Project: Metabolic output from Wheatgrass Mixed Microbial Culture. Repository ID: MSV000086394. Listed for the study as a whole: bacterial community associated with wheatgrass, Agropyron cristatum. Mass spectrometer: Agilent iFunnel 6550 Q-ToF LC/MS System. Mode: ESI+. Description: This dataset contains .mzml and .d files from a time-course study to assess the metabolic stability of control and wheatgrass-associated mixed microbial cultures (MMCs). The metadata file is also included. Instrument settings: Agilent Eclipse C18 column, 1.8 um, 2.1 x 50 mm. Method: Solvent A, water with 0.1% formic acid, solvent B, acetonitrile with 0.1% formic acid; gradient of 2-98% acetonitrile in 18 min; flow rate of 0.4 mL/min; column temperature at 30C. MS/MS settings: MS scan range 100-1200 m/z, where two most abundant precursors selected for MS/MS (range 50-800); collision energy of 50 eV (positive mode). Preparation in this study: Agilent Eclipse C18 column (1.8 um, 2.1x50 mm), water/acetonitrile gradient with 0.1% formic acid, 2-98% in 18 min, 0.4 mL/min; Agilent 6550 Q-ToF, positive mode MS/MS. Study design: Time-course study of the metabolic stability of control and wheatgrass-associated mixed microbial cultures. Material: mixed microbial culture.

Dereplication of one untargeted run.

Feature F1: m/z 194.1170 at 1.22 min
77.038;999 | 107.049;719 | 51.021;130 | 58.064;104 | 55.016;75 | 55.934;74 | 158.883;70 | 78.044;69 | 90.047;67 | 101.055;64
Ion formula C11H16NO2+; adduct and structure open. Estimated probability 1.00.
Peak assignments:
- 107.049 = C7H7O+
- 77.038 = C6H5+

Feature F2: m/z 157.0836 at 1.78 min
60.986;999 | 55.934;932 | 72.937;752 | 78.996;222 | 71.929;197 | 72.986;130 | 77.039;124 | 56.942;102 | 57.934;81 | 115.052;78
Unassigned.

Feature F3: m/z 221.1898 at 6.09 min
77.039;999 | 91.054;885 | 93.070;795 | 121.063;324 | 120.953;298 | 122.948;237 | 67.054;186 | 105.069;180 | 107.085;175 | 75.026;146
Ion formula C15H25O+; adduct and structure open. Estimated probability 1.00.
Peak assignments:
- 107.085 = C8H11+
- 105.069 = C8H9+
- 93.070 = C7H9+
- 91.054 = C7H7+
- 77.039 = C6H5+
- 67.054 = C5H7+

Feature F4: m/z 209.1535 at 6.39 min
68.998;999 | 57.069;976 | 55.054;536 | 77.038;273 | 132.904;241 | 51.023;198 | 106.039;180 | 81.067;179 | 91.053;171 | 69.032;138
Ion formula C13H21O2+; adduct and structure open. Estimated probability 0.99.
Peak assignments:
- 77.038 = C6H5+
- 69.032 = C4H5O+
- 68.998 = C3HO2+
- 57.069 = C4H9+
- 55.054 = C4H7+
- 51.023 = C4H3+

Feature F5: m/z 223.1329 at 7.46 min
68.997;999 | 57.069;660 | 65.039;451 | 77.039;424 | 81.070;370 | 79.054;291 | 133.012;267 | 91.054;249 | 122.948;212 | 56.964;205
C13H19O3+; most likely C13H18O3 as [M+H]+. No structure assigned. Estimated probability 0.94.
Peak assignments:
- 91.054 = C7H7+
- 81.070 = C6H9+
- 79.054 = C6H7+
- 77.039 = C6H5+
- 68.997 = C3HO2+
- 65.039 = C5H5+
- 57.069 = C4H9+

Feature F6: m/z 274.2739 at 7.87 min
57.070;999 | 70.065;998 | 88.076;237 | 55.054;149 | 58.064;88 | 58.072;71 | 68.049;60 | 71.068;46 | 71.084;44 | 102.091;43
Ion formula C16H36NO2+; adduct and structure open. Estimated probability 0.99.
Chance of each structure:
- Lauryldiethanolamine, CCCCCCCCCCCCN(CCO)CCO as [M+H]+: 0.33
- 2-[2-ethyldecyl(2-hydroxyethyl)amino]ethanol, CCCCCCCCC(CC)CN(CCO)CCO as [M+H]+: 0.05
- Palmitic acid, CCCCCCCCCCCCCCCC(=O)O as [M+NH4]+: 0.04
- none of these: 0.58
Peak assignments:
- 102.091 = C5H12NO+
- 88.076 = C4H10NO+
- 70.065 = C4H8N+
- 68.049 = C4H6N+
- 58.064 = C3H8N+
- 57.070 = C4H9+
- 55.054 = C4H7+

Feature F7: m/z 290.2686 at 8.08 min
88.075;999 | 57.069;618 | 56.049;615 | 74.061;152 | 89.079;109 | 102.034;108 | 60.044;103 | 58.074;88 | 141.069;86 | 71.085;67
Ion formula C16H36NO3+; adduct and structure open. Estimated probability 1.00.
Peak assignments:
- 88.075 = C4H10NO+
- 71.085 = C5H11+
- 60.044 = C2H6NO+
- 57.069 = C4H9+
- 56.049 = C3H6N+

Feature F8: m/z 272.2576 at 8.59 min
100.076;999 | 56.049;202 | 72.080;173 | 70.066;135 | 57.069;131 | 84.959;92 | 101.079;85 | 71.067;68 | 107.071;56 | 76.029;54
C16H34NO2+; most likely C16H33NO2 as [M+H]+. No structure assigned. Estimated probability 0.90.
Chance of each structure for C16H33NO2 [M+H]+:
- delmopinol, CCCC(CCC)CCCC1COCCN1CCO: 0.24
- none of these: 0.76
Peak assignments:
- 100.076 = C5H10NO+
- 72.080 = C4H10N+
- 57.069 = C4H9+
- 56.049 = C3H6N+

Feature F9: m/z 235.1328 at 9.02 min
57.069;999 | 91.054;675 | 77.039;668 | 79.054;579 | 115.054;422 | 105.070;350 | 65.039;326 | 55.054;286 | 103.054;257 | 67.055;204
C14H19O3+; most likely C14H18O3 as [M+H]+. No structure assigned. Estimated probability 0.92.
Peak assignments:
- 115.054 = C9H7+
- 105.070 = C8H9+
- 103.054 = C8H7+
- 91.054 = C7H7+
- 79.054 = C6H7+
- 77.039 = C6H5+
- 67.055 = C5H7+
- 65.039 = C5H5+
- 57.069 = C4H9+
- 55.054 = C4H7+

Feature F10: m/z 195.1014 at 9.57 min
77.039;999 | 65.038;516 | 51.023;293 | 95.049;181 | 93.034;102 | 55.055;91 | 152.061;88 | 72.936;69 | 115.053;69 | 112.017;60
C11H15O3+; most likely C11H14O3 as [M+H]+. No structure assigned. Likely class: Benzene and substituted derivatives. Estimated probability 0.94.
Chance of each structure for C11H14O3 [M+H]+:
- Butyl paraben, CCCCOC(=O)c1ccc(O)cc1: 0.35
- Ethyl 4-ethoxybenzoate, CCOC(=O)c1ccc(OCC)cc1: 0.18
- 4-Butoxybenzoic acid, CCCCOc1ccc(C(=O)O)cc1: 0.09
- none of these: 0.38
Peak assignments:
- 115.053 = C9H7+
- 95.049 = C6H7O+
- 93.034 = C6H5O+
- 77.039 = C6H5+
- 65.038 = C5H5+
- 55.055 = C4H7+
- 51.023 = C4H3+

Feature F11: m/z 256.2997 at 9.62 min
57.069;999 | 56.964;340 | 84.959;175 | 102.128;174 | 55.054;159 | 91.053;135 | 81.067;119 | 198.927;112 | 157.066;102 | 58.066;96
Ion formula C17H38N+; adduct and structure open. Likely class: Organonitrogen compounds. Estimated probability 0.96.
Peak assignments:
- 102.128 = C6H16N+
- 58.066 = C3H8N+
- 57.069 = C4H9+
- 55.054 = C4H7+

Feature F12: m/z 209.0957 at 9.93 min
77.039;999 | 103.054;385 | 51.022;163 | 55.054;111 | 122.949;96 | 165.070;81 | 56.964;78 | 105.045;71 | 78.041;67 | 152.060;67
C15H13O+; most likely C15H12O as [M+H]+. No structure assigned. Estimated probability 0.93.
Chance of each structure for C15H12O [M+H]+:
- Chalcone, O=C(C=Cc1ccccc1)c1ccccc1: 0.11
- none of these: 0.89
Peak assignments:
- 165.070 = C13H9+
- 103.054 = C8H7+
- 77.039 = C6H5+
- 55.054 = C4H7+
- 51.022 = C4H3+

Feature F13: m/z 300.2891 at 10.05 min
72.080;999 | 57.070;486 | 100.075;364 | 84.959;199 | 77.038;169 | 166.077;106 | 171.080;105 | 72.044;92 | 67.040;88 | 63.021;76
Ion formula C18H38NO2+; adduct and structure open. Estimated probability 0.99.
Peak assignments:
- 100.075 = C5H10NO+
- 77.038 = C6H5+
- 72.080 = C4H10N+
- 72.044 = C3H6NO+
- 57.070 = C4H9+

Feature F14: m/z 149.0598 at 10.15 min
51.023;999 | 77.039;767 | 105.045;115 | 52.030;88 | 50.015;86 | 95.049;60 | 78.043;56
Ion formula C9H9O2+; adduct and structure open. Estimated probability 0.99.
Peak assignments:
- 95.049 = C6H7O+
- 77.039 = C6H5+
- 51.023 = C4H3+

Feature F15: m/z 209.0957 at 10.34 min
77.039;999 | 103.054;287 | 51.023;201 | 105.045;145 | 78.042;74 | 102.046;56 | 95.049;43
C15H13O+; most likely C15H12O as [M+H]+. No structure assigned. Estimated probability 0.95.
Chance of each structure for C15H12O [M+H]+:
- Chalcone, O=C(C=Cc1ccccc1)c1ccccc1: 0.11
- none of these: 0.89
Peak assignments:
- 103.054 = C8H7+
- 95.049 = C6H7O+
- 77.039 = C6H5+
- 51.023 = C4H3+

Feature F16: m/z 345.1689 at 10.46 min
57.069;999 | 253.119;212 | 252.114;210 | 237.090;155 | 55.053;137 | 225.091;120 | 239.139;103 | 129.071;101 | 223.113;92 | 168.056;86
Ion formula C20H25O5+; adduct and structure open. Estimated probability 0.91.
Peak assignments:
- 252.114 = C17H16O2+•
- 225.091 = C15H13O2+
- 57.069 = C4H9+
- 55.053 = C4H7+

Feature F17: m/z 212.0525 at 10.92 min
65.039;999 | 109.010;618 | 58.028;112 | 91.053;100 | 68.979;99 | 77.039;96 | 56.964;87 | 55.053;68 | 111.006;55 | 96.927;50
Ion formula C13H10NS+; adduct and structure open. Estimated probability 0.98.
Peak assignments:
- 109.010 = C6H5S+
- 77.039 = C6H5+
- 68.979 = C3HS+
- 65.039 = C5H5+

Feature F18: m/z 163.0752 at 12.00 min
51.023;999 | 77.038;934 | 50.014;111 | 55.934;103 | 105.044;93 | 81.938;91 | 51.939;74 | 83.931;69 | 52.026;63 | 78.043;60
Ion formula C10H11O2+; adduct and structure open. Estimated probability 0.99.
Chance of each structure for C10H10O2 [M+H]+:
- Benzoylacetone, CC(=O)CC(=O)c1ccccc1: 0.29
- Allyl benzoate, C=CCOC(=O)c1ccccc1: 0.04
- none of these: 0.67
Peak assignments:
- 77.038 = C6H5+
- 51.023 = C4H3+
- 50.014 = C4H2+•

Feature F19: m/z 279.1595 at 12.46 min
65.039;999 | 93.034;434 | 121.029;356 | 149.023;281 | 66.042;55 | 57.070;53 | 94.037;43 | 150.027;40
C16H23O4+; most likely C16H22O4 as [M+H]+. No structure assigned. Likely class: Benzene and substituted derivatives. Estimated probability 0.99.
Chance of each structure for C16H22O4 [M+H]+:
- Dibutyl phthalate, CCCCOC(=O)c1ccccc1C(=O)OCCCC: 0.30
- Diisobutyl phthalate, CC(C)COC(=O)c1ccccc1C(=O)OCC(C)C: 0.10
- Octyl hydrogen phthalate, CCCCCCCCOC(=O)c1ccccc1C(=O)O: 0.08
- Butyl isobutyl phthalate, CCCCOC(=O)c1ccccc1C(=O)OCC(C)C: 0.03
- none of these: 0.49
Peak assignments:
- 149.023 = C8H5O3+
- 121.029 = C7H5O2+
- 93.034 = C6H5O+
- 65.039 = C5H5+
- 57.070 = C4H9+

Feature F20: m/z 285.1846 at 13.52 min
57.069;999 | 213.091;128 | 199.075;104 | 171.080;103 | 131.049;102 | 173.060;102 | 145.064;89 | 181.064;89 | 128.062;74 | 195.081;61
C19H25O2+; most likely C19H24O2 as [M+H]+. No structure assigned. Estimated probability 0.95.
Peak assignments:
- 213.091 = C14H13O2+
- 199.075 = C13H11O2+
- 173.060 = C11H9O2+
- 171.080 = C12H11O+
- 145.064 = C10H9O+
- 131.049 = C9H7O+
- 57.069 = C4H9+

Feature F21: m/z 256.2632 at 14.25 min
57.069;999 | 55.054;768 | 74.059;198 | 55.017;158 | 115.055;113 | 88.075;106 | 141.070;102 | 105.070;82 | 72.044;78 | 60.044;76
C16H34NO+; most likely C16H33NO as [M+H]+. No structure assigned. Estimated probability 0.96.
Chance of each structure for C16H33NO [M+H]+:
- Palmitamide, CCCCCCCCCCCCCCCC(N)=O: 0.08
- none of these: 0.92
Peak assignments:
- 88.075 = C4H10NO+
- 74.059 = C3H8NO+
- 72.044 = C3H6NO+
- 60.044 = C2H6NO+
- 57.069 = C4H9+
- 55.054 = C4H7+
- 55.017 = C3H3O+
